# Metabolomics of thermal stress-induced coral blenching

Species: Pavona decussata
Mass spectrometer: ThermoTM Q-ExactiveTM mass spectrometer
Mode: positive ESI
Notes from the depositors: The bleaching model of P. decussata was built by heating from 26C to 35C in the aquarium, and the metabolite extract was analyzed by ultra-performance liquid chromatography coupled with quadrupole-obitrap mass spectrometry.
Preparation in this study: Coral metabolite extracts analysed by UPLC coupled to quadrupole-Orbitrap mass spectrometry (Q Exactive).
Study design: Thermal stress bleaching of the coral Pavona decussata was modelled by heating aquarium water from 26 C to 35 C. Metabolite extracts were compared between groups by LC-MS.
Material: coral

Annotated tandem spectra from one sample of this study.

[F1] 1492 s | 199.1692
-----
69.070	1.00 = C5H9+ (loss of C7H14O2)
111.117	0.84 = C8H15+ (loss of C4H8O2)
84.960	0.48
106.065	0.21
55.055	0.11 = C4H7+ (loss of C8H16O2)
102.970	0.09
83.086	0.08 = C6H11+ (loss of C6H12O2)
71.050	0.08 = C4H7O+ (loss of C8H16O)
57.070	0.07 = C4H9+ (loss of C8H14O2)
187.008	0.06
97.101	0.06 = C7H13+ (loss of C5H10O2)
-----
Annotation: Composition C12H23O2+; not identified further. Confidence 1.00.
Candidates, with the chance of each: CC(C)C(=O)OCC(C)(C)C(O)C(C)C as [M+H-H2O]+ 16%; (1-hydroxy-2,2,4-trimethylpentan-3-yl) 2-methylpropanoate, CC(C)C(=O)OC(C(C)C)C(C)(C)CO as [M+H-H2O]+ 7%; [(Z)-oct-5-enyl] 2-methylpropanoate, CCC=CCCCCOC(=O)C(C)C as [M+H]+ 4%; none of these 73%

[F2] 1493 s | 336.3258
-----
319.299	1.00 = C22H39O+ (loss of NH3)
336.326	0.60 = C22H42NO+ precursor
95.086	0.58 = C7H11+
81.070	0.51 = C6H9+
83.086	0.47 = C6H11+
109.101	0.39 = C8H13+
97.101	0.38 = C7H13+
69.070	0.36 = C5H9+
301.289	0.30 = C22H37+ (loss of H2O + NH3)
123.117	0.27 = C9H15+
121.101	0.19 = C9H13+
67.055	0.19 = C5H7+
111.117	0.18 = C8H15+
320.303	0.18
135.117	0.18 = C10H15+
57.071	0.17 = C4H9+
137.133	0.15 = C10H17+ (loss of C12H25NO)
133.101	0.13 = C10H13+
114.092	0.13 = C6H12NO+
71.086	0.12 = C5H11+
55.055	0.12 = C4H7+
161.133	0.11 = C12H17+ (loss of C10H25NO)
175.148	0.11 = C13H19+ (loss of C9H23NO)
147.117	0.11 = C11H15+ (loss of C11H27NO)
149.132	0.11 = C11H17+ (loss of C11H25NO)
107.086	0.11 = C8H11+
100.076	0.11 = C5H10NO+
142.123	0.10 = C8H16NO+ (loss of C14H26)
151.148	0.09 = C11H19+ (loss of C11H23NO)
128.107	0.09 = C7H14NO+
111.081	0.08 = C7H11O+
93.070	0.08 = C7H9+
170.154	0.08 = C10H20NO+ (loss of C12H22)
85.101	0.07 = C6H13+
125.133	0.07 = C9H17+
163.148	0.07 = C12H19+ (loss of C10H23NO)
-----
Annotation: Likely formula C22H41NO ([M+H]+, ion C22H42NO+). Confidence 0.93.

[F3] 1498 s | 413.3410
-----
413.341	1.00 = C28H45O2+ precursor
395.330	0.11 = C28H43O+ (loss of H2O)
81.070	0.06 = C6H9+
95.086	0.06 = C7H11+
355.299	0.06 = C25H39O+ (loss of C3H6O)
109.101	0.05 = C8H13+
97.102	0.05 = C7H13+
69.070	0.04 = C5H9+
57.070	0.04 = C4H9+
83.086	0.04 = C6H11+
175.112	0.04 = C12H15O+
123.117	0.04 = C9H15+
301.141	0.04
377.320	0.04 = C28H41+ (loss of 2 H2O)
191.107	0.03 = C12H15O2+
135.117	0.03 = C10H15+
184.074	0.03
361.222	0.03
71.086	0.03 = C5H11+
157.101	0.02 = C12H13+
121.102	0.02 = C9H13+
215.143	0.02 = C15H19O+ (loss of C13H26O)
287.201	0.02 = C19H27O2+ (loss of C9H18)
133.101	0.02 = C10H13+
135.081	0.02 = C9H11O+
147.117	0.02 = C11H15+
149.133	0.02 = C11H17+
189.090	0.02
55.055	0.02 = C4H7+
93.070	0.02 = C7H9+
379.234	0.02
396.336	0.02
107.086	0.02 = C8H11+
145.102	0.02 = C11H13+
159.117	0.02 = C12H15+
85.102	0.02 = C6H13+
-----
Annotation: Composition C28H45O2+; not identified further. Likely class: Steroids and steroid derivatives. Confidence 1.00.

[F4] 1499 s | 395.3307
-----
69.070	1.00 = C5H9+
395.331	0.40 = C28H43O+ precursor
83.086	0.36 = C6H11+
57.070	0.23 = C4H9+
125.132	0.20 = C9H17+
377.320	0.20 = C28H41+ (loss of H2O)
251.179	0.12 = C19H23+ (loss of C9H20O)
311.236	0.12 = C22H31O+ (loss of C6H12)
65.984	0.11
253.196	0.09 = C19H25+ (loss of C9H18O)
269.190	0.08 = C19H25O+ (loss of C9H18)
211.148	0.08 = C16H19+ (loss of C12H24O)
81.070	0.08 = C6H9+
95.086	0.08 = C7H11+
109.101	0.07 = C8H13+
199.148	0.07 = C15H19+ (loss of C13H24O)
123.117	0.06 = C9H15+
293.226	0.06 = C22H29+ (loss of C6H14O)
271.205	0.06 = C19H27O+ (loss of C9H16)
97.101	0.05 = C7H13+
213.164	0.05 = C16H21+ (loss of C12H22O)
147.117	0.04 = C11H15+
390.743	0.04
157.101	0.04 = C12H13+
71.086	0.04 = C5H11+
67.055	0.04 = C5H7+
121.101	0.04 = C9H13+
197.133	0.04
55.055	0.04
223.146	0.04
171.116	0.03
159.117	0.03
381.738	0.03
307.243	0.03
85.101	0.03
237.162	0.03
-----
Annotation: Composition C28H43O+; not identified further. Likely class: Steroids and steroid derivatives. Confidence 1.00.

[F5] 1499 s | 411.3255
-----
411.325	1.00 = C28H43O2+ precursor
189.091	0.62 = C12H13O2+
203.107	0.14 = C13H15O2+
285.184	0.12
95.086	0.10 = C7H11+
83.086	0.07 = C6H11+
69.070	0.07 = C5H9+
81.070	0.07 = C6H9+
109.101	0.07 = C8H13+
229.122	0.07 = C15H17O2+ (loss of C13H26)
217.123	0.07 = C14H17O2+ (loss of C14H26)
71.086	0.06 = C5H11+
57.070	0.06 = C4H9+
243.138	0.05 = C16H19O2+ (loss of C12H24)
97.101	0.05 = C7H13+
191.107	0.05 = C12H15O2+
177.091	0.04 = C11H13O2+
393.314	0.04
85.102	0.04 = C6H13+
190.095	0.03
161.096	0.03 = C11H13O+
123.117	0.03 = C9H15+
111.117	0.03 = C8H15+
230.128	0.03
121.101	0.03 = C9H13+
125.133	0.02
137.060	0.02
219.175	0.02
259.241	0.02
231.138	0.02
267.173	0.02
67.055	0.02
257.152	0.02
204.110	0.02
-----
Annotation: Composition C28H43O2+; not identified further. Likely class: Steroids and steroid derivatives. Confidence 0.99.
Candidates for C28H42O2 [M+H]+, with the chance of each: CC(C)C(C)CCC(C)C1CCC2C3=C(CCC21C)C1(C)CCC(=O)CC1=CC3=O (in silico) 8%; CC(C)C(C)CCC(C)C1CCC2C3=CC(=O)C4=CC(=O)CCC4(C)C3CCC21C (in silico) 5%; C=C(CCC(C)C1CCC2C3CCC4=CC(O)=CC(=O)C4(C)C3CCC12C)C(C)C 5%; none of these 82%

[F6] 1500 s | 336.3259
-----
319.299	1.00 = C22H39O+ (loss of NH3)
95.086	0.74 = C7H11+
81.070	0.63 = C6H9+
336.326	0.62 = C22H42NO+ precursor
83.086	0.54 = C6H11+
109.101	0.54 = C8H13+
301.289	0.48 = C22H37+ (loss of H2O + NH3)
69.070	0.45 = C5H9+
97.102	0.43 = C7H13+
123.117	0.39 = C9H15+
67.055	0.29 = C5H7+
121.101	0.27 = C9H13+
135.117	0.26 = C10H15+
57.070	0.22 = C4H9+
320.303	0.21
133.101	0.19 = C10H13+
111.117	0.18 = C8H15+
71.086	0.17 = C5H11+
55.055	0.17 = C4H7+
100.076	0.17 = C5H10NO+
137.132	0.15 = C10H17+ (loss of C12H25NO)
107.086	0.15 = C8H11+
147.117	0.15 = C11H15+ (loss of C11H27NO)
128.107	0.14 = C7H14NO+
161.132	0.14 = C12H17+ (loss of C10H25NO)
149.133	0.14 = C11H17+ (loss of C11H25NO)
93.070	0.13 = C7H9+
85.101	0.12 = C6H13+
114.092	0.12 = C6H12NO+
142.122	0.11 = C8H16NO+ (loss of C14H26)
151.148	0.11 = C11H19+ (loss of C11H23NO)
105.070	0.11 = C8H9+
163.148	0.11 = C12H19+ (loss of C10H23NO)
175.148	0.10 = C13H19+ (loss of C9H23NO)
119.086	0.10 = C9H11+
125.096	0.09 = C8H13O+
-----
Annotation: Likely formula C22H41NO ([M+H]+, ion C22H42NO+). Confidence 0.93.

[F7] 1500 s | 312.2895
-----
57.071	1.00 = C4H9+
71.086	0.86 = C5H11+
95.086	0.83 = C7H11+
81.070	0.59 = C6H9+
85.101	0.58 = C6H13+
109.101	0.54 = C8H13+
69.070	0.54 = C5H9+
83.086	0.45 = C6H11+
245.226	0.37 = C18H29+ (loss of CH9NO2)
97.102	0.35 = C7H13+
121.101	0.34 = C9H13+ (loss of C10H25NO2)
123.117	0.30 = C9H15+ (loss of C10H23NO2)
263.237	0.26 = C18H31O+ (loss of CH7NO)
133.101	0.23 = C10H13+ (loss of C9H25NO2)
67.055	0.22 = C5H7+
57.034	0.21 = C3H5O+
111.117	0.20 = C8H15+
257.247	0.19 = C16H33O2+ (loss of C3H5N)
163.148	0.17 = C12H19+ (loss of C7H19NO2)
135.116	0.17 = C10H15+ (loss of C9H23NO2)
55.055	0.16 = C4H7+
104.956	0.16
89.060	0.15
107.034	0.14
-----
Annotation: Composition C19H38NO2+; not identified further. Confidence 0.97.

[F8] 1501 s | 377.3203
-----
377.320	1.00 = C28H41+ precursor
159.117	0.20 = C12H15+
157.101	0.17 = C12H13+
69.070	0.16 = C5H9+
83.086	0.08 = C6H11+
253.195	0.05 = C19H25+ (loss of C9H16)
81.070	0.04 = C6H9+
171.117	0.04 = C13H15+
57.070	0.04 = C4H9+
149.133	0.03 = C11H17+
293.226	0.03 = C22H29+ (loss of C6H12)
251.179	0.03 = C19H23+ (loss of C9H18)
197.133	0.02 = C15H17+ (loss of C13H24)
95.086	0.02 = C7H11+
109.101	0.02 = C8H13+
125.133	0.02 = C9H17+
107.086	0.02 = C8H11+
135.117	0.02 = C10H15+
111.117	0.02 = C8H15+
252.187	0.02
121.102	0.02 = C9H13+
155.086	0.02 = C12H11+
183.118	0.02 = C14H15+ (loss of C14H26)
123.117	0.02 = C9H15+
361.315	0.01
173.133	0.01 = C13H17+
223.147	0.01
334.254	0.01
93.070	0.01 = C7H9+
211.149	0.01 = C16H19+ (loss of C12H22)
97.101	0.01 = C7H13+
172.859	0.01
71.086	0.01 = C5H11+
147.116	0.01
293.856	0.01
-----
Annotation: Composition C28H41+; not identified further. Confidence 0.99.
Candidates for C28H44O2 [M+H-2H2O]+, with the chance of each: CC1=C(C=CC2=CCCC3(C)C2CCC3C(C)C=CC(C)C(C)C)CC(O)CC1O 6%; CC(C)C(C)C=CC(C)C1CCC2C3=C(CCC21C)C1(C)CCC(O)CC1(O)C=C3 (in silico) 5%; none of these 89%

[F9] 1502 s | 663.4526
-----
495.266	1.00 = C30H40O4P+ (loss of C12H24)
551.328	0.57 = C34H48O4P+ (loss of C8H16)
607.390	0.44 = C38H56O4P+ (loss of C4H8)
439.203	0.28 = C26H32O4P+
663.452	0.14 = C42H64O4P+ precursor
496.269	0.14
552.332	0.10
608.394	0.10
55.029	0.06
383.140	0.05 = C22H24O4P+
57.070	0.04
-----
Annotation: [M+H]+, C42H63O4P, CC(C)(C)c1ccc(OP(=O)(Oc2ccc(C(C)(C)C)cc2C(C)(C)C)Oc2ccc(C(C)(C)C)cc2C(C)(C)C)c(C(C)(C)C)c1, Tris(2,4-di-tert-butylphenyl)phosphate [level 2]. Class: Organic phosphoric acids and derivatives.

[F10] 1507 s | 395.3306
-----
69.070	1.00 = C5H9+
395.330	0.48 = C28H43O+ precursor
57.071	0.35 = C4H9+
83.086	0.30 = C6H11+
377.320	0.24 = C28H41+ (loss of H2O)
125.132	0.20 = C9H17+
65.985	0.18
211.147	0.15
253.195	0.15 = C19H25+ (loss of C9H18O)
109.101	0.14 = C8H13+
95.086	0.13 = C7H11+
251.180	0.13 = C19H23+ (loss of C9H20O)
81.070	0.12 = C6H9+
269.189	0.11
311.235	0.10
293.226	0.08 = C22H29+ (loss of C6H14O)
123.117	0.07 = C9H15+
71.086	0.06 = C5H11+
185.132	0.06 = C14H17+
157.102	0.06 = C12H13+
271.205	0.06
65.981	0.06
107.086	0.05 = C8H11+
225.164	0.05 = C17H21+ (loss of C11H22O)
376.308	0.05
201.127	0.05 = C14H17O+ (loss of C14H26)
97.101	0.05 = C7H13+
85.101	0.05 = C6H13+
237.164	0.05 = C18H21+ (loss of C10H22O)
55.055	0.04 = C4H7+
212.151	0.04
67.055	0.04 = C5H7+
147.117	0.04 = C11H15+
223.149	0.04
111.117	0.04
217.158	0.04
-----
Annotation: Composition C28H43O+; not identified further. Likely class: Steroids and steroid derivatives. Confidence 1.00.

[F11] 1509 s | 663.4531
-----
495.266	1.00 = C30H40O4P+ (loss of C12H24)
551.328	0.60 = C34H48O4P+ (loss of C8H16)
607.391	0.47 = C38H56O4P+ (loss of C4H8)
439.203	0.26 = C26H32O4P+
496.269	0.15
663.453	0.14 = C42H64O4P+ precursor
608.394	0.10
552.332	0.10
55.030	0.05
383.140	0.03
-----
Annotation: Putatively Tris(2,4-di-tert-butylphenyl)phosphate (C42H63O4P, [M+H]+): CC(C)(C)c1ccc(OP(=O)(Oc2ccc(C(C)(C)C)cc2C(C)(C)C)Oc2ccc(C(C)(C)C)cc2C(C)(C)C)c(C(C)(C)C)c1. Compound class: Organic phosphoric acids and derivatives.

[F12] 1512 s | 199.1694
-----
111.117	1.00 = C8H15+ (loss of C4H8O2)
69.070	1.00 = C5H9+ (loss of C7H14O2)
84.960	0.55
106.065	0.20
102.971	0.09
187.010	0.09
120.981	0.08
55.055	0.08 = C4H7+ (loss of C8H16O2)
83.086	0.08 = C6H11+ (loss of C6H12O2)
57.070	0.08 = C4H9+ (loss of C8H14O2)
74.097	0.07
97.101	0.05 = C7H13+ (loss of C5H10O2)
182.062	0.05
55.005	0.05
71.086	0.04
-----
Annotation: Composition C12H23O2+; not identified further. Confidence 1.00.
Candidates, with the chance of each: CC(C)C(=O)OCC(C)(C)C(O)C(C)C as [M+H-H2O]+ 16%; (1-hydroxy-2,2,4-trimethylpentan-3-yl) 2-methylpropanoate, CC(C)C(=O)OC(C(C)C)C(C)(C)CO as [M+H-H2O]+ 7%; [(Z)-oct-5-enyl] 2-methylpropanoate, CCC=CCCCCOC(=O)C(C)C as [M+H]+ 4%; none of these 73%

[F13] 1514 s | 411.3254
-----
411.324	1.00 = C28H43O2+ precursor
97.101	0.58 = C7H13+
69.070	0.49 = C5H9+
95.086	0.45 = C7H11+
83.086	0.39 = C6H11+
109.102	0.30 = C8H13+
55.055	0.29 = C4H7+
81.070	0.27 = C6H9+
57.070	0.25 = C4H9+
219.174	0.20 = C15H23O+ (loss of C13H20O)
111.117	0.18 = C8H15+
123.117	0.16 = C9H15+
171.081	0.16 = C12H11O+
327.231	0.15 = C22H31O2+ (loss of C6H12)
313.215	0.15
137.060	0.15 = C8H9O2+
135.117	0.13 = C10H15+
137.132	0.13 = C10H17+
393.313	0.13
215.144	0.11 = C15H19O+ (loss of C13H24O)
107.086	0.11 = C8H11+
173.097	0.11 = C12H13O+
71.086	0.10 = C5H11+
93.070	0.10 = C7H9+
121.065	0.10 = C8H9O+
161.132	0.10 = C12H17+
269.190	0.10 = C19H25O+ (loss of C9H18O)
125.132	0.09 = C9H17+
159.116	0.09
67.054	0.09 = C5H7+
121.101	0.09 = C9H13+
151.148	0.08 = C11H19+
285.185	0.08 = C19H25O2+ (loss of C9H18)
375.303	0.08
297.223	0.08 = C21H29O+ (loss of C7H14O)
149.132	0.07 = C11H17+
-----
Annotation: Composition C28H43O2+; not identified further. Likely class: Steroids and steroid derivatives. Confidence 0.99.

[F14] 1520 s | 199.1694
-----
69.070	1.00 = C5H9+ (loss of C7H14O2)
111.117	0.85 = C8H15+ (loss of C4H8O2)
84.960	0.55
106.066	0.20
102.970	0.16
74.097	0.09
71.050	0.08 = C4H7O+ (loss of C8H16O)
187.008	0.08
83.086	0.08 = C6H11+ (loss of C6H12O2)
112.120	0.07
97.101	0.06 = C7H13+ (loss of C5H10O2)
93.058	0.06
85.114	0.05
55.055	0.05 = C4H7+ (loss of C8H16O2)
170.898	0.05
97.958	0.05
-----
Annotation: Composition C12H23O2+; not identified further. Confidence 1.00.
Candidates, with the chance of each: CC(C)C(=O)OCC(C)(C)C(O)C(C)C as [M+H-H2O]+ 16%; (1-hydroxy-2,2,4-trimethylpentan-3-yl) 2-methylpropanoate, CC(C)C(=O)OC(C(C)C)C(C)(C)CO as [M+H-H2O]+ 7%; [(Z)-oct-5-enyl] 2-methylpropanoate, CCC=CCCCCOC(=O)C(C)C as [M+H]+ 4%; none of these 73%

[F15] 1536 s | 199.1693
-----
111.117	1.00 = C8H15+ (loss of C4H8O2)
69.070	0.96 = C5H9+ (loss of C7H14O2)
84.960	0.57
106.065	0.21
102.970	0.15
83.086	0.15 = C6H11+ (loss of C6H12O2)
55.055	0.13 = C4H7+ (loss of C8H16O2)
74.097	0.08
185.065	0.08
71.049	0.08 = C4H7O+ (loss of C8H16O)
188.956	0.07
120.981	0.07
187.008	0.06
153.091	0.06
67.054	0.06 = C5H7+ (loss of C7H16O2)
168.048	0.06
67.971	0.05
117.994	0.05
125.096	0.05 = C8H13O+ (loss of C4H10O)
-----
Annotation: Composition C12H23O2+; not identified further. Confidence 1.00.
Candidates, with the chance of each: CC(C)C(=O)OCC(C)(C)C(O)C(C)C as [M+H-H2O]+ 16%; (1-hydroxy-2,2,4-trimethylpentan-3-yl) 2-methylpropanoate, CC(C)C(=O)OC(C(C)C)C(C)(C)CO as [M+H-H2O]+ 7%; [(Z)-oct-5-enyl] 2-methylpropanoate, CCC=CCCCCOC(=O)C(C)C as [M+H]+ 4%; none of these 73%

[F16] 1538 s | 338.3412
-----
338.342	1.00 = C22H44NO+ precursor
83.086	0.33 = C6H11+
97.101	0.32 = C7H13+
321.315	0.28 = C22H41O+ (loss of NH3)
69.070	0.23 = C5H9+
57.070	0.22 = C4H9+
303.304	0.22
71.086	0.21 = C5H11+
95.086	0.18 = C7H11+
81.070	0.17 = C6H9+
109.101	0.16 = C8H13+
111.117	0.16 = C8H15+
135.117	0.13 = C10H15+
114.092	0.13 = C6H12NO+
121.101	0.13 = C9H13+
85.102	0.12 = C6H13+
128.107	0.12 = C7H14NO+
149.133	0.12 = C11H17+ (loss of C11H27NO)
100.076	0.09 = C5H10NO+
125.133	0.09 = C9H17+
111.080	0.08 = C7H11O+
137.132	0.08 = C10H17+
55.055	0.08 = C4H7+
163.148	0.07 = C12H19+ (loss of C10H25NO)
67.055	0.07 = C5H7+
107.086	0.07 = C8H11+
125.096	0.07 = C8H13O+
142.122	0.07 = C8H16NO+ (loss of C14H28)
86.060	0.07 = C4H8NO+
97.065	0.06 = C6H9O+
123.117	0.06 = C9H15+
139.111	0.05 = C9H15O+ (loss of C13H29N)
322.319	0.05
153.128	0.05
93.070	0.05 = C7H9+
205.195	0.04
-----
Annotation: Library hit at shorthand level: FA 22:1 amide | C22H43NO | [M+H]+. Class: fatty acid amide.

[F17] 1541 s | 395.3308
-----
395.331	1.00 = C28H43O+ precursor
69.070	0.10 = C5H9+
377.320	0.08 = C28H41+ (loss of H2O)
173.096	0.08 = C12H13O+
83.086	0.06 = C6H11+
57.070	0.06 = C4H9+
361.280	0.05
97.101	0.04 = C7H13+
211.148	0.04 = C16H19+ (loss of C12H24O)
251.180	0.03 = C19H23+ (loss of C9H20O)
81.070	0.03 = C6H9+
380.283	0.03
109.101	0.03 = C8H13+
95.086	0.03 = C7H11+
85.102	0.03 = C6H13+
71.086	0.03 = C5H11+
341.237	0.02
199.149	0.02 = C15H19+ (loss of C13H24O)
185.133	0.02 = C14H17+
213.164	0.02 = C16H21+ (loss of C12H22O)
229.158	0.02 = C16H21O+ (loss of C12H22)
381.287	0.02
293.226	0.02 = C22H29+ (loss of C6H14O)
253.195	0.02 = C19H25+ (loss of C9H18O)
125.133	0.02 = C9H17+
363.282	0.02
359.247	0.02
111.117	0.02 = C8H15+
311.238	0.02 = C22H31O+ (loss of C6H12)
225.165	0.02 = C17H21+ (loss of C11H22O)
279.211	0.01 = C21H27+ (loss of C7H16O)
183.116	0.01
67.055	0.01 = C5H7+
171.116	0.01 = C13H15+
241.159	0.01 = C17H21O+ (loss of C11H22)
123.117	0.01 = C9H15+
-----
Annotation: Ion formula probably C28H43O+. Confidence 0.78.

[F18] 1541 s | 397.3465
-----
397.346	1.00 = C28H45O+ precursor
379.336	0.95 = C28H43+ (loss of H2O)
211.148	0.28 = C16H19+ (loss of C12H26O)
199.148	0.24 = C15H19+ (loss of C13H26O)
213.164	0.21 = C16H21+ (loss of C12H24O)
225.164	0.19 = C17H21+ (loss of C11H24O)
239.179	0.19 = C18H23+ (loss of C10H22O)
380.339	0.18
253.195	0.17 = C19H25+ (loss of C9H20O)
159.117	0.14 = C12H15+
185.132	0.14 = C14H17+
97.101	0.14 = C7H13+
197.132	0.13 = C15H17+
81.070	0.12 = C6H9+
71.086	0.12 = C5H11+
83.086	0.12 = C6H11+
57.071	0.11 = C4H9+
295.242	0.10 = C22H31+ (loss of C6H14O)
157.101	0.10 = C12H13+
337.289	0.09 = C25H37+ (loss of C3H8O)
95.086	0.08 = C7H11+
69.070	0.08 = C5H9+
229.159	0.08 = C16H21O+ (loss of C12H24)
111.117	0.07 = C8H15+
145.101	0.07 = C11H13+
171.117	0.07 = C13H15+
173.132	0.07 = C13H17+
109.101	0.06 = C8H13+
231.174	0.06 = C16H23O+ (loss of C12H22)
217.159	0.06 = C15H21O+ (loss of C13H24)
183.116	0.06 = C14H15+
299.272	0.06
85.101	0.05 = C6H13+
271.206	0.05 = C19H27O+ (loss of C9H18)
243.174	0.05 = C17H23O+ (loss of C11H22)
133.101	0.05 = C10H13+
-----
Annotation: Composition C28H45O+; not identified further. Likely class: Steroids and steroid derivatives. Confidence 1.00.
